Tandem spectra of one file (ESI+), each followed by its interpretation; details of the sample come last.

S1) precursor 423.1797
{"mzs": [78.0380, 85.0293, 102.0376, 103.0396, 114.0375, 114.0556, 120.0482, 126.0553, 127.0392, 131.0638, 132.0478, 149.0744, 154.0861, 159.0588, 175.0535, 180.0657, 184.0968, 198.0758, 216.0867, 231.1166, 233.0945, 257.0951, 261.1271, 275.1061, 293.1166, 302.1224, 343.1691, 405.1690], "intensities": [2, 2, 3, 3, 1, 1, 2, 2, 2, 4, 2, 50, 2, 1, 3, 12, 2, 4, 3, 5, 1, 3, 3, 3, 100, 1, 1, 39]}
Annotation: Fragment formulas: 405.1690 C17H29N2O7S+, 293.1166 C11H21N2O5S+, 149.0744 C5H13N2OS+. Likely formula C17H30N2O8S ([M+H]+, ion C17H31N2O8S+). (p = 0.99). Retention time: 3.8 min.
Ranked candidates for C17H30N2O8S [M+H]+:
- CC(C)(CO)C(O)C(=O)NCCC(=O)NCCSC(=O)CC(O)CCC(=O)O 0.11
- CC(O)(CC(=O)O)CC(=O)SCCNC(=O)CCNC(=O)C(O)C(C)(C)CO (in silico) 0.05
- something else 0.84

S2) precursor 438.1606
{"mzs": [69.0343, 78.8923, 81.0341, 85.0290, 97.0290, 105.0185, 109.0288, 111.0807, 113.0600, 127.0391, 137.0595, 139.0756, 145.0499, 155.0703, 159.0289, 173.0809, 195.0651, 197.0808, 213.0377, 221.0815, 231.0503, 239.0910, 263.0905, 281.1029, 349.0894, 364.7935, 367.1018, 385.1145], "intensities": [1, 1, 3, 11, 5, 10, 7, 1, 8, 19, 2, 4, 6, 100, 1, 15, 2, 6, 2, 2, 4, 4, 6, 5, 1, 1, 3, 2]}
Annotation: Assigned ions: 155.0703 C8H11O3+, 127.0391 C6H7O3+. Ion formula C17H28NO12+; adduct and structure open. (p = 0.99). Retention time: 3.7 min.

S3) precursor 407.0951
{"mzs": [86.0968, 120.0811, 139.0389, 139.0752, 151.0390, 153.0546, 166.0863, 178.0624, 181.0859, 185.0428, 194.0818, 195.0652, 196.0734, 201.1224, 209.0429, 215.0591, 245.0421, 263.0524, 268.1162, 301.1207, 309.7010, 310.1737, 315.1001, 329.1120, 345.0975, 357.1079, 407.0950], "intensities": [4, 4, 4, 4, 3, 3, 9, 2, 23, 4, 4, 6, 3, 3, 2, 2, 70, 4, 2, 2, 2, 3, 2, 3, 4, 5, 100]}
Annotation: Fragment formulas: 245.0421 C11H10NaO5+, 195.0652 C10H11O4+, 181.0859 C10H13O3+. Likely formula C17H20O10 ([M+Na]+, ion C17H20NaO10+). (p = 0.95). Retention time: 4.0 min.

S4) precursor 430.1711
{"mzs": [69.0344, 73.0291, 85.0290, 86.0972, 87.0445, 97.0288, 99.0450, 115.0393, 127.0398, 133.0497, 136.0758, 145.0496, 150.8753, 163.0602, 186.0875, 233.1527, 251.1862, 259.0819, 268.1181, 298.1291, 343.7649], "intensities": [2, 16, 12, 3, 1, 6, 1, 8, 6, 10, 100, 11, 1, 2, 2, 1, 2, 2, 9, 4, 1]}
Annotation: Main product ions: 268.1181 C13H18NO5+, 136.0758 C8H10NO+, 133.0497 C5H9O4+, 115.0393 C5H7O3+, 97.0288 C5H5O2+, 85.0290 C4H5O2+. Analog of Glucopyranoside, 1H-indol-3-yl 6-O-[(2R,3R,4R)-tetrahydro-3,4-dihydroxy-4-(hydroxymethyl)-2-furanyl]- (OCC1(O)COC(OCC2OC(Oc3c[nH]c4ccccc34)C(O)C(O)C2O)C1O); mass difference +2.0157, +H2. That gives C19H27NO10 ([M+H]+). Treat the relationship as a lead only. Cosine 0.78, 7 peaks. Retention time: 4.1 min.

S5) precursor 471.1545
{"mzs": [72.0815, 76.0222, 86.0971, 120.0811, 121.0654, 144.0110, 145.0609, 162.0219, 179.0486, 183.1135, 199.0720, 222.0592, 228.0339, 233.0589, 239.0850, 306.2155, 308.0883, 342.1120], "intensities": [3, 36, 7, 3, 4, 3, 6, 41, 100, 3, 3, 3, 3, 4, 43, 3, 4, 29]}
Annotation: Peaks explained: 342.1120 C14H20N3O5S+, 162.0219 C5H8NO3S+, 76.0222 C2H6NS+. Likely formula C19H26N4O8S ([M+H]+, ion C19H27N4O8S+). Likely class: Carboxylic acids and derivatives. (p = 0.99). Retention time: 3.7 min.
Ranked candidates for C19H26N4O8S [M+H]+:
- NC(CCC(=O)NC(CSC(=O)NCCc1ccc(O)cc1)C(=O)NCC(=O)O)C(=O)O (in silico) 0.16
- something else 0.84

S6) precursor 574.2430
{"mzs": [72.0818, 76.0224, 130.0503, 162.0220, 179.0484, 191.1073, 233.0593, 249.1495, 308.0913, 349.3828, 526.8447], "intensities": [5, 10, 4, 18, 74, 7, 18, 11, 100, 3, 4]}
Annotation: Main product ions: 249.1495 C15H21O3+, 162.0220 C5H8NO3S+, 76.0224 C2H6NS+. Likely formula C25H39N3O10S ([M+H]+, ion C25H40N3O10S+). (p = 0.90). Retention time: 3.9 min.

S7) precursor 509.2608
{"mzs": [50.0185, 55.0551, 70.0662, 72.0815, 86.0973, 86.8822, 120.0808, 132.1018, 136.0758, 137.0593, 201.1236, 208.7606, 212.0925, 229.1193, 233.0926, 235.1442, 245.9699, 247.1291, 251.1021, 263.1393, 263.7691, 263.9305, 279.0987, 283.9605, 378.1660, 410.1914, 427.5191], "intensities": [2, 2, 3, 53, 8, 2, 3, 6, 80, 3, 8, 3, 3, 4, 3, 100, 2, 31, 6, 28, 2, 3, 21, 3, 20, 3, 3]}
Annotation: Peaks explained: 279.0987 C13H15N2O5+, 263.1393 C14H19N2O3+, 247.1291 C10H19N2O5+, 235.1442 C13H19N2O2+, 136.0758 C8H10NO+, 72.0815 C4H10N+. Likely formula C24H36N4O8 ([M+H]+, ion C24H37N4O8+). (p = 0.99). Retention time: 4.1 min.
Ranked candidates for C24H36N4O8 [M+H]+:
- CC(C)CC(NC(=O)C(CC(=O)O)NC(=O)C(Cc1ccc(O)cc1)NC(=O)C(N)C(C)C)C(=O)O (in silico) 0.13
- CCC(C)C(NC(=O)C(CC(=O)O)NC(=O)C(Cc1ccc(O)cc1)NC(=O)C(N)C(C)C)C(=O)O (in silico) 0.03
- something else 0.84

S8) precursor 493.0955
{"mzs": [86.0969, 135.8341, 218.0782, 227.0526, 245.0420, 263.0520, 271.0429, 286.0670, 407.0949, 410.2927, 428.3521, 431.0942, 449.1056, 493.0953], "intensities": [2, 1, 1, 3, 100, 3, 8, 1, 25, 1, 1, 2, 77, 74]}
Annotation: Fragment formulas: 449.1056 C19H22NaO11+, 407.0949 C17H20NaO10+, 245.0420 C11H10NaO5+. Likely formula C20H22O13 ([M+Na]+, ion C20H22NaO13+). (p = 0.92). Retention time: 4.2 min.

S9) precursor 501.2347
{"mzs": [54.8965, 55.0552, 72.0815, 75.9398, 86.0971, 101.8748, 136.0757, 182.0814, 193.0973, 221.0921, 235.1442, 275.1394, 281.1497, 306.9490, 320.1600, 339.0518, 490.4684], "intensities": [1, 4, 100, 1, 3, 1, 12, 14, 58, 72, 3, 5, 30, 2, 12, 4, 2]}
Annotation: Main product ions: 221.0921 C11H13N2O3+, 72.0815 C4H10N+. Likely formula C25H32N4O7 ([M+H]+, ion C25H33N4O7+). (p = 1.00). Retention time: 3.8 min.
Ranked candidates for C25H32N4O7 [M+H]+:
- CC(C)C(NC(=O)C(Cc1ccc(O)cc1)NC(=O)CN)C(=O)NC(Cc1ccc(O)cc1)C(=O)O (in silico) 0.22
- something else 0.78

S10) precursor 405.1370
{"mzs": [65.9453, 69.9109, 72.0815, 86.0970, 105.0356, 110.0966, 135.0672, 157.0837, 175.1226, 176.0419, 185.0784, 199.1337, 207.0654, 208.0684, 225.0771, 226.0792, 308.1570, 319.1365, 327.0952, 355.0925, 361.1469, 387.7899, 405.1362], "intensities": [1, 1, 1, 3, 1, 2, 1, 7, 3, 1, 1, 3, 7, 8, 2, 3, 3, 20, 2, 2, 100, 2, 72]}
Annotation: Fragment formulas: 361.1469 C14H26NaO9+, 319.1365 C12H24NaO8+, 157.0837 C6H14NaO3+. Likely formula C15H26O11 ([M+Na]+, ion C15H26NaO11+). (p = 0.94). Retention time: 3.7 min.

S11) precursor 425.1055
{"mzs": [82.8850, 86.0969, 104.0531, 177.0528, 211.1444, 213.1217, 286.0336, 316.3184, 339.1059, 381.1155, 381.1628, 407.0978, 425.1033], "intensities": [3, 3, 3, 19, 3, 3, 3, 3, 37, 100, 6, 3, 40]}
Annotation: Fragments: 381.1155 C16H22NaO9+, 339.1059 C14H20NaO8+, 177.0528 C8H10NaO3+. Likely formula C17H22O11 ([M+Na]+, ion C17H22NaO11+). (p = 0.95). Retention time: 4.1 min.
Ranked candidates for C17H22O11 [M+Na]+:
- O=C(O)CC(=O)OCC1OC(Oc2ccc(CCO)cc2O)C(O)C(O)C1O (in silico) 0.11
- O=C(O)CC(=O)OCC1OC(Oc2cc(CCO)ccc2O)C(O)C(O)C1O (in silico) 0.03
- something else 0.86

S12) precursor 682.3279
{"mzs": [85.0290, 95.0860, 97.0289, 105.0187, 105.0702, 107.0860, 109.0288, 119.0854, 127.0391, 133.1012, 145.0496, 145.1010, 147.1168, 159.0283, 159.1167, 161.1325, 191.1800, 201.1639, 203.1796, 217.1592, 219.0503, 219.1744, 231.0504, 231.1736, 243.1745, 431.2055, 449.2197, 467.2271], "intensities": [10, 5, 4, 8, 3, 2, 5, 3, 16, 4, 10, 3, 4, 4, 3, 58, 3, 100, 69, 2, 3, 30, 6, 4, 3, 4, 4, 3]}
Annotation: Likely formula C30H48O16 ([M+NH4]+, ion C30H52NO16+). (p = 0.98). Retention time: 4.1 min.

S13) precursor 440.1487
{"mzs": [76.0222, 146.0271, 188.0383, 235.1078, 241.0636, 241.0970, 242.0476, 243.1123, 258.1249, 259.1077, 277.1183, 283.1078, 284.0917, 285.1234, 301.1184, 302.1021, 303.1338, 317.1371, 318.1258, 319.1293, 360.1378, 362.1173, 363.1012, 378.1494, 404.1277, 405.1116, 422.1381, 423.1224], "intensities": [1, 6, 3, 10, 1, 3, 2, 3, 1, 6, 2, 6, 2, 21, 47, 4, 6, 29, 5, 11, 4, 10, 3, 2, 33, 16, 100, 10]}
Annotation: Fragment formulas: 422.1381 C19H24N3O6S+, 301.1184 C16H17N2O4+. Likely formula C19H25N3O7S ([M+H]+, ion C19H26N3O7S+). (p = 0.81). Retention time: 3.7 min.

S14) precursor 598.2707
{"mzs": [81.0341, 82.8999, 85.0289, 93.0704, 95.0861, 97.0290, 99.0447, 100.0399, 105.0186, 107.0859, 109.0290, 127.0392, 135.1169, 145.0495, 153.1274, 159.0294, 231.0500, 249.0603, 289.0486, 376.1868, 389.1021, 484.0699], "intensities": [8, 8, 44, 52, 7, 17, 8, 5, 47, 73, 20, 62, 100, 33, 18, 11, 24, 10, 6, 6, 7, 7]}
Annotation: Fragments: 135.1169 C10H15+, 127.0392 C6H7O3+, 107.0859 C8H11+, 105.0186 C3H5O4+, 93.0704 C7H9+, 85.0289 C4H5O2+. Likely formula C25H40O15 ([M+NH4]+, ion C25H44NO15+). (p = 0.99). Retention time: 4.1 min.

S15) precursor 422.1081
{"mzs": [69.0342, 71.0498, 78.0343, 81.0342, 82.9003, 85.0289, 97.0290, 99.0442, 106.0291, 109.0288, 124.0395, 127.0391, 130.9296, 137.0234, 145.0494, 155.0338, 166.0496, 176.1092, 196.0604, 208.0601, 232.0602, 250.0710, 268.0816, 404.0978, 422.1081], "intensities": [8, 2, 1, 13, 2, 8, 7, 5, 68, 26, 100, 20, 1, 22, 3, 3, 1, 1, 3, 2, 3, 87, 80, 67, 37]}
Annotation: Peaks explained: 404.0978 C19H18NO9+, 268.0816 C12H14NO6+, 250.0710 C12H12NO5+, 124.0395 C6H6NO2+, 109.0288 C6H5O2+, 106.0291 C6H4NO+. Ion formula C19H20NO10+; adduct and structure open. (p = 1.00). Retention time: 4.1 min.

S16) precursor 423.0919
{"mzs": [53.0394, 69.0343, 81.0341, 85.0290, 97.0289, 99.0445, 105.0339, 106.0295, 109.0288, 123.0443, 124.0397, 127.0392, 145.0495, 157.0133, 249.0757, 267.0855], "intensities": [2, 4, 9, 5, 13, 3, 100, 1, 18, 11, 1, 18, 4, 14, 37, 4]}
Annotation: Assigned ions: 249.0757 C13H13O5+, 105.0339 C7H5O+. Likely formula C19H18O11 ([M+H]+, ion C19H19O11+). (p = 0.98). Retention time: 4.2 min.
Ranked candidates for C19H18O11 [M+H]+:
- O=C(OCC1OC(Oc2c(C(=O)O)occc2=O)C(O)C(O)C1O)c1ccccc1 (in silico) 0.20
- something else 0.80

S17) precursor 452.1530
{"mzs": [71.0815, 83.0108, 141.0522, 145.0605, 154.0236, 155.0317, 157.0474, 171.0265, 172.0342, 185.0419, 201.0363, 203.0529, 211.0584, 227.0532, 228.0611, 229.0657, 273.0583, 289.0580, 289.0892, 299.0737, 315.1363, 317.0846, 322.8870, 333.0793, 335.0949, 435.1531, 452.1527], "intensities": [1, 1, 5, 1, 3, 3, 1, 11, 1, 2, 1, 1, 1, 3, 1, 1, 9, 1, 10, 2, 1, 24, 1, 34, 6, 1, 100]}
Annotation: Main product ions: 335.0949 C11H20NaO10+, 333.0793 C11H18NaO10+, 317.0846 C11H18NaO9+, 289.0892 C10H18NaO8+, 273.0583 C9H14NaO8+, 171.0265 C5H8NaO5+. Likely formula C19H27NO10 ([M+Na]+, ion C19H27NNaO10+). (p = 0.92). Retention time: 4.2 min.

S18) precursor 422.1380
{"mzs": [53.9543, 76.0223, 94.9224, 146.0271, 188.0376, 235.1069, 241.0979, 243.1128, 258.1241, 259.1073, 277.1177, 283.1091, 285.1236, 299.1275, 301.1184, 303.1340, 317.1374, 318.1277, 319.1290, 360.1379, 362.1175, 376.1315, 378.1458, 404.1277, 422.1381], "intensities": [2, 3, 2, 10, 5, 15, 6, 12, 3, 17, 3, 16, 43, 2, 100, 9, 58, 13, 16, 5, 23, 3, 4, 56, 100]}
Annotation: Peaks explained: 404.1277 C19H22N3O5S+, 301.1184 C16H17N2O4+, 285.1236 C16H17N2O3+. Ion formula C19H24N3O6S+; adduct and structure open. (p = 0.94) May be an in-source fragment of S13. Retention time: 3.7 min.

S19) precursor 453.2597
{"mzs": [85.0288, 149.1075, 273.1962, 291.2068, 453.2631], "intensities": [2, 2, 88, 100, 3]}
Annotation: Main product ions: 291.2068 C17H27N2O2+, 273.1962 C17H25N2O+. Likely formula C23H36N2O7 ([M+H]+, ion C23H37N2O7+). Likely class: Fatty Acyls. (p = 0.99). Retention time: 3.7 min.
Ranked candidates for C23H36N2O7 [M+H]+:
- CC(CCCCCC(=O)N1CCCC1c1cccnc1)OC1OC(CO)C(O)C(O)C1O (in silico) 0.15
- CCCCCC(CC(=O)N1CCCC1c1cccnc1)OC1OC(CO)C(O)C(O)C1O (in silico) 0.05
- something else 0.80

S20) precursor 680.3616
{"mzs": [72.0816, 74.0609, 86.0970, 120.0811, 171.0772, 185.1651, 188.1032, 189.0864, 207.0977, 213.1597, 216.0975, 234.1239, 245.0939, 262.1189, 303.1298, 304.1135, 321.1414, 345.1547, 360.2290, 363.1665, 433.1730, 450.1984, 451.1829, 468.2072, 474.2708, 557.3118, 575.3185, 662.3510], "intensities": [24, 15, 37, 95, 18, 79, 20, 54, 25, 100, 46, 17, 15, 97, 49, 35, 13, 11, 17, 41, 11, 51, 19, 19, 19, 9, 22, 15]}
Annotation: Likely formula C31H49N7O10 ([M+H]+, ion C31H50N7O10+). (p = 1.00). Retention time: 4.0 min.

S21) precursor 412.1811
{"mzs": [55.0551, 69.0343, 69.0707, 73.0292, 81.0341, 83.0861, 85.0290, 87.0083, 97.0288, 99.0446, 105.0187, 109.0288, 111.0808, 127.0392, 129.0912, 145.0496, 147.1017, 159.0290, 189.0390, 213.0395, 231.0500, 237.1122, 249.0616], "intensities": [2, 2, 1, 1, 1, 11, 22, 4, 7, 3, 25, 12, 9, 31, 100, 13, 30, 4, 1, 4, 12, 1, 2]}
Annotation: Fragments: 147.1017 C7H15O3+, 129.0912 C7H13O2+, 127.0392 C6H7O3+, 105.0187 C3H5O4+. Likely formula C16H26O11 ([M+NH4]+, ion C16H30NO11+). (p = 0.99). Retention time: 4.0 min.

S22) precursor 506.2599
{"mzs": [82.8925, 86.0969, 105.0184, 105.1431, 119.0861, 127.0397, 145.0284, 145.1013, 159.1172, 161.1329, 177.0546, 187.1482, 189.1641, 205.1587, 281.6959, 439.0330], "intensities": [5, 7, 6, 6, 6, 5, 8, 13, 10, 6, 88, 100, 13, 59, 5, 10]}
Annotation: Likely formula C23H36O11 ([M+NH4]+, ion C23H40NO11+). (p = 0.96). Retention time: 4.1 min.

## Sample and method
Organism listed for the study: Viridiplantae
Mass spectrometer: Orbitrap Fusion
Setting: botanical garden, adult live plants
Data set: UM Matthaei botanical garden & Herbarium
Tags: Plant peptides
